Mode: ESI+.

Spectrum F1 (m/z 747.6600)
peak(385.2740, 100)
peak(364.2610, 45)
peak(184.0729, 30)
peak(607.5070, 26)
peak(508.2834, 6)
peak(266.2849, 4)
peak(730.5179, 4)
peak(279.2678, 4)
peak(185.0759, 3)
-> No confident match or formula. Eluted at 6.5 min.

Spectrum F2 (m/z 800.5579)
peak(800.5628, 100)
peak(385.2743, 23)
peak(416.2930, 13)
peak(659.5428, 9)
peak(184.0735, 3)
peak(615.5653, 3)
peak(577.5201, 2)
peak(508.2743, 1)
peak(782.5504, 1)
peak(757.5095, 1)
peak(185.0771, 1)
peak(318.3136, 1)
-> The ion is C47H79NO7P+. Eluted at 6.8 min.
Annotated peaks: m/z 184.0735 C5H15NO4P+; m/z 385.2743 C25H37O3+; m/z 577.5201 C37H69O4+; m/z 659.5428 C45H71O3+ loss of C2H8NO4P; m/z 782.5504 C47H77NO6P+ loss of H2O; m/z 800.5628 C47H79NO7P+ (precursor)

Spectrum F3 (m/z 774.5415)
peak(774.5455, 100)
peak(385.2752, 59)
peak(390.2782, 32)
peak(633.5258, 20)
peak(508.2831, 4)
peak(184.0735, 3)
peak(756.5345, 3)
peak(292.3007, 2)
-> The ion is C45H77NO7P+. Class: Glycerophospholipids. Eluted at 6.6 min.
Annotated peaks: m/z 184.0735 C5H15NO4P+; m/z 385.2752 C25H37O3+; m/z 508.2831 C27H43NO6P+; m/z 633.5258 C43H69O3+ loss of C2H8NO4P; m/z 756.5345 C45H75NO6P+ loss of H2O; m/z 774.5455 C45H77NO7P+ (precursor)

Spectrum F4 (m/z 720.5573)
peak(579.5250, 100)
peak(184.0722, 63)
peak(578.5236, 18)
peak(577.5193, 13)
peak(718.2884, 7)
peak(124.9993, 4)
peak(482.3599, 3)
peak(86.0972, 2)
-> Lipid: PC 31:0 (C39H78NO8P, [M+H]+). Eluted at 6.8 min.
Annotated peaks: m/z 124.9993 C2H6O4P+; m/z 184.0722 C9H12O4+•; m/z 577.5193 C37H69O4+ loss of C2H10NO4P

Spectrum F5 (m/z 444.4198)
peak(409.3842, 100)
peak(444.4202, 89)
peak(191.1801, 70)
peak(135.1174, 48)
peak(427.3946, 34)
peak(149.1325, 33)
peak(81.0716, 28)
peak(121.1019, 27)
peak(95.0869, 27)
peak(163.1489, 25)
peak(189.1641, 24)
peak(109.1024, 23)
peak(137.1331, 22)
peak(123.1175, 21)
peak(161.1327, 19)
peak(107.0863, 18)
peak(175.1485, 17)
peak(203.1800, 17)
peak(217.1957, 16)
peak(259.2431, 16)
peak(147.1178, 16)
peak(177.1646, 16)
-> Ion C30H54NO+, likely [M+NH4]+ of C30H50O; structure open. Eluted at 6.7 min.
Annotated peaks: m/z 107.0863 C8H11+; m/z 121.1019 C9H13+; m/z 123.1175 C9H15+; m/z 135.1174 C10H15+; m/z 137.1331 C10H17+; m/z 147.1178 C11H15+; m/z 149.1325 C11H17+; m/z 161.1327 C12H17+; m/z 163.1489 C12H19+; m/z 175.1485 C13H19+; m/z 177.1646 C13H21+; m/z 189.1641 C14H21+; m/z 191.1801 C14H23+; m/z 203.1800 C15H23+; m/z 217.1957 C16H25+; m/z 259.2431 C19H31+ loss of C11H23NO; m/z 409.3842 C30H49+ loss of H2O + NH3; m/z 427.3946 C30H51O+ loss of NH3; m/z 444.4202 C30H54NO+ (precursor)

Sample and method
Sample origin: Mus musculus
Study design: Macrophages from wild type and RAGE knockout mice were left untreated or exposed to BSA control, palmitate plus oleate, or conditioned media from adipocytes treated with BSA or palmitate plus oleate. The study examines how fatty acids and genotype affect macrophage lipid levels, with 4 replicates per group.
Material: macrophages
Treatment: adipocyte conditioned medium, palmitate + oleate
Genotype: wild type
Method: QTOF positive mode
Study: Metabolomics Workbench ST000684 - GNPS - Effect of fatty acids on macrophage (wild type versus knockout) lipid levels
